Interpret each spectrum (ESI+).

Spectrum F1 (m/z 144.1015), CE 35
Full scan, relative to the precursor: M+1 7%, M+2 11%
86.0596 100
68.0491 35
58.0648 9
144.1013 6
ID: Ion formula C7H14NO2+; adduct and structure open. Confidence 1.00. tR 408 s.
Annotated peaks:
  m/z 58.0648 C3H8N+ (C4H6O2 lost)
  m/z 68.0491 C4H6N+ (C3H8O2 lost)
  m/z 86.0596 C4H8NO+ (C3H6O lost)
  m/z 144.1013 precursor

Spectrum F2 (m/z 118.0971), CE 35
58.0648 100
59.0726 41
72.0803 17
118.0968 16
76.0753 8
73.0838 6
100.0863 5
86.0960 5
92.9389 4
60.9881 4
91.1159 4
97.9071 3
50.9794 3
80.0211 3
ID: Ion formula C4H12N3O+; adduct and structure open. Confidence 1.00. tR 408 s.
Possible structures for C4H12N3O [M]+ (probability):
  (carbamoylamino)-trimethylazanium, C[N+](C)(C)NC(N)=O 0.30
  not listed 0.70
Annotated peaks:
  m/z 58.0648 C3H8N+ (CH4N2O lost)
  m/z 76.0753 C3H10NO+ (CH2N2 lost)
  m/z 100.0863 C4H10N3+ (H2O lost)
  m/z 118.0968 precursor

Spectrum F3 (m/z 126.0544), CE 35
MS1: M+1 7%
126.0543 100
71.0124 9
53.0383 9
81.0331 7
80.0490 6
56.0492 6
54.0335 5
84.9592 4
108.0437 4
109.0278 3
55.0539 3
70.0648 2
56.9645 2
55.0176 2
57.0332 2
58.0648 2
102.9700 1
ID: Ion formula C6H8NO2+; adduct and structure open. May be an in-source fragment. Confidence 1.00. tR 401 s.
Annotated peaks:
  m/z 53.0383 C4H5+ (C2H3NO2 lost)
  m/z 54.0335 C3H4N+ (C3H4O2 lost)
  m/z 55.0176 C3H3O+ (C3H5NO lost)
  m/z 55.0539 C4H7+ (C2HNO2 lost)
  m/z 56.0492 C3H6N+ (C3H2O2 lost)
  m/z 57.0332 C3H5O+ (C3H3NO lost)
  m/z 70.0648 C4H8N+ (C2O2 lost)
  m/z 71.0124 C3H3O2+ (C3H5N lost)
  m/z 80.0490 C5H6N+ (CH2O2 lost)
  m/z 81.0331 C5H5O+ (CH3NO lost)
  m/z 108.0437 C6H6NO+ (H2O lost)
  m/z 109.0278 C6H5O2+ (NH3 lost)
  m/z 126.0543 precursor

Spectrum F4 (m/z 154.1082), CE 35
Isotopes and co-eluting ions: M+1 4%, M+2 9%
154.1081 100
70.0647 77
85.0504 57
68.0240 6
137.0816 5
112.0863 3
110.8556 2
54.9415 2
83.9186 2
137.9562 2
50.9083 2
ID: Ion C6H12N5+, likely [M+H]+ of C6H11N5; structure open. Confidence 0.99. tR 408 s.
Possible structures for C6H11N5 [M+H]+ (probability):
  6-propyl-1,3,5-triazine-2,4-diamine, CCCc1nc(N)nc(N)n1 0.06
  6-propan-2-yl-1,3,5-triazine-2,4-diamine, CC(C)c1nc(N)nc(N)n1 0.05
  not listed 0.89
Annotated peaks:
  m/z 70.0647 C4H8N+ (C2H4N4 lost)
  m/z 137.0816 C6H9N4+ (NH3 lost)
  m/z 154.1081 precursor

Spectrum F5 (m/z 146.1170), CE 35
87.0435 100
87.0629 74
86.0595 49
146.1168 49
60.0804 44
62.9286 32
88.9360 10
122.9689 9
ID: Ion formula C7H16NO2+; adduct and structure open. Confidence 1.00. tR 404 s.
Annotated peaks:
  m/z 60.0804 C3H10N+ (C4H6O2 lost)
  m/z 86.0595 C4H8NO+ (C3H8O lost)
  m/z 87.0435 C4H7O2+ (C3H9N lost)
  m/z 146.1168 precursor

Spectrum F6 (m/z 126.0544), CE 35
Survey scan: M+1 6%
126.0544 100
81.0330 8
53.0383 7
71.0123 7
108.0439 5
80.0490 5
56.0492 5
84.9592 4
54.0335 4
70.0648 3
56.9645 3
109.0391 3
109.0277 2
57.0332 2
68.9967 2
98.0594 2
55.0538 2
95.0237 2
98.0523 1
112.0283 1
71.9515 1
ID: Ion C6H8NO2+, likely [M+H]+ of C6H7NO2; structure open. Confidence 0.97. tR 407 s.
Possible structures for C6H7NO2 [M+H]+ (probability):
  2-methyl-4H-1,4-oxazepin-5-one, CC1=CNC(=O)C=CO1 0.06
  Cc1occc(=O)c1N (in silico) 0.04
  Cc1c(N)occc1=O (in silico) 0.03
  not listed 0.87
Annotated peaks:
  m/z 53.0383 C4H5+ (C2H3NO2 lost)
  m/z 54.0335 C3H4N+ (C3H4O2 lost)
  m/z 55.0538 C4H7+ (C2HNO2 lost)
  m/z 56.0492 C3H6N+ (C3H2O2 lost)
  m/z 57.0332 C3H5O+ (C3H3NO lost)
  m/z 68.9967 C3HO2+ (C3H7N lost)
  m/z 70.0648 C4H8N+ (C2O2 lost)
  m/z 71.0123 C3H3O2+ (C3H5N lost)
  m/z 80.0490 C5H6N+ (CH2O2 lost)
  m/z 81.0330 C5H5O+ (CH3NO lost)
  m/z 98.0594 C5H8NO+ (CO lost)
  m/z 108.0439 C6H6NO+ (H2O lost)
  m/z 109.0277 C6H5O2+ (NH3 lost)
  m/z 126.0544 precursor

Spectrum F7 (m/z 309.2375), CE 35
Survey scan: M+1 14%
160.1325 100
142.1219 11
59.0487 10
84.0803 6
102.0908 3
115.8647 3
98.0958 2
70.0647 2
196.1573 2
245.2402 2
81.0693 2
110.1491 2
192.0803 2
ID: Ion C14H33N2O5+, likely [M+H]+ of C14H32N2O5; structure open. Confidence 0.96. tR 410 s.
Possible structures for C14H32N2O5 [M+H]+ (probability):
  CC(O)CN(CC[N+]([O-])(CC(C)O)CC(C)O)CC(C)O (in silico) 0.12
  CC(O)CN(CCN(CC(C)O)CC(O)CO)CC(C)O (in silico) 0.06
  not listed 0.82
Annotated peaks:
  m/z 59.0487 C3H7O+
  m/z 84.0803 C5H10N+
  m/z 142.1219 C8H16NO+
  m/z 160.1325 C8H18NO2+

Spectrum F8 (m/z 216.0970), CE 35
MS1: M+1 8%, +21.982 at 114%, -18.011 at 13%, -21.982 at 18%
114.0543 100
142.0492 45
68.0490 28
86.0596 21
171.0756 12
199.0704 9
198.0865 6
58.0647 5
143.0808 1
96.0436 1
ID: Ion C8H14N3O4+, likely [M+H]+ of C8H13N3O4; structure open. Confidence 0.99. tR 403 s.
Possible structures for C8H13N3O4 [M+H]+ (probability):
  NC(=O)CNC(=O)C1CC(O)CN1C=O (in silico) 0.12
  NC(=O)CNC(=O)CN1CC(O)CC1=O 0.04
  not listed 0.84
Annotated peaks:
  m/z 58.0647 C3H8N+
  m/z 68.0490 C4H6N+
  m/z 86.0596 C4H8NO+
  m/z 114.0543 C5H8NO2+
  m/z 142.0492 C6H8NO3+ (C2H6N2O lost)
  m/z 171.0756 C7H11N2O3+ (CH3NO lost)
  m/z 198.0865 C8H12N3O3+ (H2O lost)
  m/z 199.0704 C8H11N2O4+ (NH3 lost)

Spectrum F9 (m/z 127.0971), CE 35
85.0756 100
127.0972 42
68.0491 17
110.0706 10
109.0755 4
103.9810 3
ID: Ion C5H11N4+, likely [M+H]+ of C5H10N4; structure open. Confidence 0.87. tR 407 s.
Possible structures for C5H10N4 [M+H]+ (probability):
  2-(3-cyanopropyl)guanidine, N#CCCCN=C(N)N 0.31
  5,6-dihydro-1H-pyridazine-2-carboximidamide, N=C(N)N1C=CCCN1 0.04
  not listed 0.65
Annotated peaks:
  m/z 68.0491 C4H6N+ (CH5N3 lost)
  m/z 85.0756 C4H9N2+ (CH2N2 lost)
  m/z 110.0706 C5H8N3+ (NH3 lost)
  m/z 127.0972 precursor

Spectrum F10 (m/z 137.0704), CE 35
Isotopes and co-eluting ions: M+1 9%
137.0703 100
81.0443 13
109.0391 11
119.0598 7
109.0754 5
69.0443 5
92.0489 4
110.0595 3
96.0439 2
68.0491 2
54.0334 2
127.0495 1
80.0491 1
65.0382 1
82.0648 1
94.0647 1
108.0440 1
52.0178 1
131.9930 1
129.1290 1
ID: Ion formula C7H9N2O+; adduct and structure open. Confidence 1.00. tR 403 s.
Annotated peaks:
  m/z 52.0178 C3H2N+ (C4H7NO lost)
  m/z 54.0334 C3H4N+ (C4H5NO lost)
  m/z 65.0382 C5H5+ (C2H4N2O lost)
  m/z 68.0491 C4H6N+ (C3H3NO lost)
  m/z 69.0443 C3H5N2+ (C4H4O lost)
  m/z 80.0491 C5H6N+ (C2H3NO lost)
  m/z 81.0443 C4H5N2+ (C3H4O lost)
  m/z 82.0648 C5H8N+ (C2HNO lost)
  m/z 92.0489 C6H6N+ (CH3NO lost)
  m/z 94.0647 C6H8N+ (HNCO lost)
  m/z 96.0439 C5H6NO+ (C2H3N lost)
  m/z 108.0440 C6H6NO+ (CH3N lost)
  m/z 109.0391 C5H5N2O+ (C2H4 lost)
  m/z 109.0754 C6H9N2+ (CO lost)
  m/z 110.0595 C6H8NO+ (HCN lost)
  m/z 119.0598 C7H7N2+ (H2O lost)
  m/z 137.0703 precursor

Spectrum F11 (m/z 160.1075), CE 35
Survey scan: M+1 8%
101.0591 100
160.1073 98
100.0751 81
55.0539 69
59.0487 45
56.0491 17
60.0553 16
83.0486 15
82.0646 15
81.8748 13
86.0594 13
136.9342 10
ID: Ion C6H14N3O2+, likely [M+H]+ of C6H13N3O2; structure open. Confidence 0.99. tR 410 s.
Possible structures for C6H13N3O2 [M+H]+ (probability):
  delta-guanidinovaleric acid, N=C(N)NCCCCC(=O)O 0.31
  not listed 0.69
Annotated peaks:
  m/z 55.0539 C4H7+
  m/z 56.0491 C3H6N+
  m/z 59.0487 C3H7O+
  m/z 82.0646 C5H8N+ (CH6N2O2 lost)
  m/z 83.0486 C5H7O+ (CH7N3O lost)
  m/z 86.0594 C4H8NO+ (C2H6N2O lost)
  m/z 100.0751 C5H10NO+ (CH4N2O lost)
  m/z 101.0591 C5H9O2+ (CH5N3 lost)
  m/z 160.1073 precursor

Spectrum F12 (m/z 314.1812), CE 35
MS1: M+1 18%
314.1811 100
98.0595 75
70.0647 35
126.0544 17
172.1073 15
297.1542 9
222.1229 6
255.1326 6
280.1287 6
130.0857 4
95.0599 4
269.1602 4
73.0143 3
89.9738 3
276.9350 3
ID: Ion C13H24N5O4+, likely [M+H]+ of C13H23N5O4; structure open. Confidence 0.99. tR 402 s.
Possible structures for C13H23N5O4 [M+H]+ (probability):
  COC(=O)C(CCCN=C(N)N)NC(=O)C1CCCN1C=O (in silico) 0.15
  not listed 0.85
Annotated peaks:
  m/z 70.0647 C4H8N+
  m/z 95.0599 C5H7N2+
  m/z 98.0595 C5H8NO+
  m/z 126.0544 C6H8NO2+
  m/z 130.0857 C6H12NO2+
  m/z 172.1073 C7H14N3O2+
  m/z 222.1229 C11H16N3O2+ (C2H8N2O2 lost)
  m/z 255.1326 C12H19N2O4+ (CH5N3 lost)
  m/z 269.1602 C12H21N4O3+ (CH3NO lost)
  m/z 297.1542 C13H21N4O4+ (NH3 lost)
  m/z 314.1811 precursor

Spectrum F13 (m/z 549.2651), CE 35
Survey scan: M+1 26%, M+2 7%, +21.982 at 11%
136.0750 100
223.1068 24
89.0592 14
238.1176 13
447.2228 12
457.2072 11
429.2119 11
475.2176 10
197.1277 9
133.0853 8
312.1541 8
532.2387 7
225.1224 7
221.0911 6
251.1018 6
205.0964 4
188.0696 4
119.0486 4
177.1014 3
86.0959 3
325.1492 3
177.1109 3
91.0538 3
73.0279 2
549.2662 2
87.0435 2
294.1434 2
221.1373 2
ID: Ion C25H37N6O8+, likely [M+H]+ of C25H36N6O8; structure open. Class: Polypeptides. Confidence 0.91. tR 409 s.
Annotated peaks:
  m/z 89.0592 C4H9O2+
  m/z 133.0853 C6H13O3+
  m/z 136.0750 C8H10NO+
  m/z 197.1277 C10H17N2O2+
  m/z 221.0911 C11H13N2O3+
  m/z 223.1068 C11H15N2O3+
  m/z 225.1224 C11H17N2O3+
  m/z 238.1176 C11H16N3O3+
  m/z 312.1541 C14H22N3O5+
  m/z 429.2119 C22H29N4O5+
  m/z 457.2072 C23H29N4O6+ (C2H8N2O2 lost)
  m/z 532.2387 C25H34N5O8+ (NH3 lost)
  m/z 549.2662 precursor

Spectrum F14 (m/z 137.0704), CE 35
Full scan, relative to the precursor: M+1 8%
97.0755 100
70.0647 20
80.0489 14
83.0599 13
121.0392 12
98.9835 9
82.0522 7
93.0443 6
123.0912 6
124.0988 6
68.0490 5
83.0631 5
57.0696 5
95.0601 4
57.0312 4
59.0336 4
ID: Ion formula C7H9N2O+; adduct and structure open. Confidence 0.93. tR 406 s.
Annotated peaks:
  m/z 68.0490 C4H6N+ (C3H3NO lost)
  m/z 70.0647 C4H8N+ (C3HNO lost)
  m/z 80.0489 C5H6N+ (C2H3NO lost)
  m/z 83.0599 C4H7N2+ (C3H2O lost)
  m/z 93.0443 C5H5N2+ (C2H4O lost)
  m/z 95.0601 C5H7N2+ (C2H2O lost)
  m/z 121.0392 C6H5N2O+ (CH4 lost)

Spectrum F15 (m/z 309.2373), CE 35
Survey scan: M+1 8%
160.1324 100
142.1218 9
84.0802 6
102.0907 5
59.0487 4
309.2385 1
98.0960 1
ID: Ion C14H33N2O5+, likely [M+H]+ of C14H32N2O5; structure open. Confidence 0.96. tR 404 s.
Possible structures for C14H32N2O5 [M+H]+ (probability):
  CC(O)CN(CC[N+]([O-])(CC(C)O)CC(C)O)CC(C)O (in silico) 0.12
  CC(O)CN(CCN(CC(C)O)CC(O)CO)CC(C)O (in silico) 0.06
  not listed 0.82
Annotated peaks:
  m/z 59.0487 C3H7O+
  m/z 84.0802 C5H10N+
  m/z 102.0907 C5H12NO+
  m/z 142.1218 C8H16NO+
  m/z 160.1324 C8H18NO2+
  m/z 309.2385 precursor

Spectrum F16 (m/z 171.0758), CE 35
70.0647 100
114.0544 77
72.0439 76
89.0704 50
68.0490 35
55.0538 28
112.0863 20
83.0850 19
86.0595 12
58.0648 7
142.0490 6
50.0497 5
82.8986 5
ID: Ion formula C7H11N2O3+; adduct and structure open. Confidence 0.99. tR 399 s.
Annotated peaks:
  m/z 55.0538 C4H7+
  m/z 58.0648 C3H8N+
  m/z 68.0490 C4H6N+
  m/z 70.0647 C4H8N+
  m/z 72.0439 C3H6NO+ (C4H5NO2 lost)
  m/z 83.0850 C6H11+ (CN2O3 lost)
  m/z 86.0595 C4H8NO+ (C3H3NO2 lost)
  m/z 89.0704 C3H9N2O+ (C4H2O2 lost)
  m/z 114.0544 C5H8NO2+ (C2H3NO lost)
  m/z 142.0490 C6H8NO3+ (CH3N lost)

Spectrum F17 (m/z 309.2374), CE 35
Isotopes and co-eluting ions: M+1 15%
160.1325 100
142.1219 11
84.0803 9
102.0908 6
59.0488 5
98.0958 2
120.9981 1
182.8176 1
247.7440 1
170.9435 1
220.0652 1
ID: Ion C14H33N2O5+, likely [M+H]+ of C14H32N2O5; structure open. Confidence 0.96. tR 407 s.
Possible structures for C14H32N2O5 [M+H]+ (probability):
  CC(O)CN(CC[N+]([O-])(CC(C)O)CC(C)O)CC(C)O (in silico) 0.12
  CC(O)CN(CCN(CC(C)O)CC(O)CO)CC(C)O (in silico) 0.06
  not listed 0.82
Annotated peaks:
  m/z 59.0488 C3H7O+
  m/z 84.0803 C5H10N+
  m/z 102.0908 C5H12NO+
  m/z 142.1219 C8H16NO+
  m/z 160.1325 C8H18NO2+

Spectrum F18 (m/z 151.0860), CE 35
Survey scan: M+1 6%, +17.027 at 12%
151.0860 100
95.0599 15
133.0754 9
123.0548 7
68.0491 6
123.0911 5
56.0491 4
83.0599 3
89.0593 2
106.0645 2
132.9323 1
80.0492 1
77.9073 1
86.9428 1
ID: Ion formula C8H11N2O+; adduct and structure open. Confidence 1.00. tR 407 s.
Annotated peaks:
  m/z 56.0491 C3H6N+ (C5H5NO lost)
  m/z 68.0491 C4H6N+ (C4H5NO lost)
  m/z 80.0492 C5H6N+ (C3H5NO lost)
  m/z 83.0599 C4H7N2+ (C4H4O lost)
  m/z 95.0599 C5H7N2+ (C3H4O lost)
  m/z 106.0645 C7H8N+ (CH3NO lost)
  m/z 123.0548 C6H7N2O+ (C2H4 lost)
  m/z 123.0911 C7H11N2+ (CO lost)
  m/z 133.0754 C8H9N2+ (H2O lost)
  m/z 151.0860 precursor

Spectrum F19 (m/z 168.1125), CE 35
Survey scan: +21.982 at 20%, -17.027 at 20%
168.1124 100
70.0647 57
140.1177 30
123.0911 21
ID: Ion formula C8H14N3O+; adduct and structure open. Class: Carboxylic acids and derivatives. Confidence 0.99. tR 399 s.
Annotated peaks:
  m/z 70.0647 C4H8N+ (C4H6N2O lost)
  m/z 123.0911 C7H11N2+ (CH3NO lost)
  m/z 140.1177 C7H14N3+ (CO lost)
  m/z 168.1124 precursor

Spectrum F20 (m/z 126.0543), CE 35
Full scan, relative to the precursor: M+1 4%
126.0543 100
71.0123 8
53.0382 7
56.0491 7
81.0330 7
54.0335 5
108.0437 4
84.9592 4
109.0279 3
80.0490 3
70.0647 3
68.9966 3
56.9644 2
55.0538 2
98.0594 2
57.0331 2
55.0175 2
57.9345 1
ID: Ion formula C6H8NO2+; adduct and structure open. May be an in-source fragment. Confidence 1.00. tR 404 s.
Annotated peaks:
  m/z 53.0382 C4H5+ (C2H3NO2 lost)
  m/z 54.0335 C3H4N+ (C3H4O2 lost)
  m/z 55.0175 C3H3O+ (C3H5NO lost)
  m/z 55.0538 C4H7+ (C2HNO2 lost)
  m/z 56.0491 C3H6N+ (C3H2O2 lost)
  m/z 57.0331 C3H5O+ (C3H3NO lost)
  m/z 68.9966 C3HO2+ (C3H7N lost)
  m/z 70.0647 C4H8N+ (C2O2 lost)
  m/z 71.0123 C3H3O2+ (C3H5N lost)
  m/z 80.0490 C5H6N+ (CH2O2 lost)
  m/z 81.0330 C5H5O+ (CH3NO lost)
  m/z 98.0594 C5H8NO+ (CO lost)
  m/z 108.0437 C6H6NO+ (H2O lost)
  m/z 109.0279 C6H5O2+ (NH3 lost)
  m/z 126.0543 precursor

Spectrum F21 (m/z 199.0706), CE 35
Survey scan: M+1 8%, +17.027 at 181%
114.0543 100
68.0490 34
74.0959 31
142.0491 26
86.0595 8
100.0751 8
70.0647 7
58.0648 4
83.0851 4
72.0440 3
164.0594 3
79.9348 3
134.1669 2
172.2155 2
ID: Ion formula C8H11N2O4+; adduct and structure open. Confidence 0.98. tR 403 s.
Annotated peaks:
  m/z 58.0648 C3H8N+
  m/z 68.0490 C4H6N+
  m/z 70.0647 C4H8N+
  m/z 86.0595 C4H8NO+
  m/z 100.0751 C5H10NO+ (C3HNO3 lost)
  m/z 114.0543 C5H8NO2+ (C3H3NO2 lost)
  m/z 142.0491 C6H8NO3+ (C2H3NO lost)

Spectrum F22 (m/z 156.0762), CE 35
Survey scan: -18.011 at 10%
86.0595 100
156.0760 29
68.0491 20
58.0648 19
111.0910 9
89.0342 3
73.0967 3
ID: Ion C6H10N3O2+, likely [M+H]+ of C6H9N3O2; structure open. Confidence 0.99. tR 403 s.
Annotated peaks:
  m/z 58.0648 C3H8N+ (C3H2N2O2 lost)
  m/z 68.0491 C4H6N+ (C2H4N2O2 lost)
  m/z 86.0595 C4H8NO+ (C2H2N2O lost)
  m/z 156.0760 precursor

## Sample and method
Species: Homo sapiens
Acquired on: Obitrap ID-X Tribrid
Run details: method: HILIC, positive ESI, metabolomics; material: tibial bone; decomposition stage: Skeletonised; time: 834 days post-mortem; clinical group: deceased body donor
Data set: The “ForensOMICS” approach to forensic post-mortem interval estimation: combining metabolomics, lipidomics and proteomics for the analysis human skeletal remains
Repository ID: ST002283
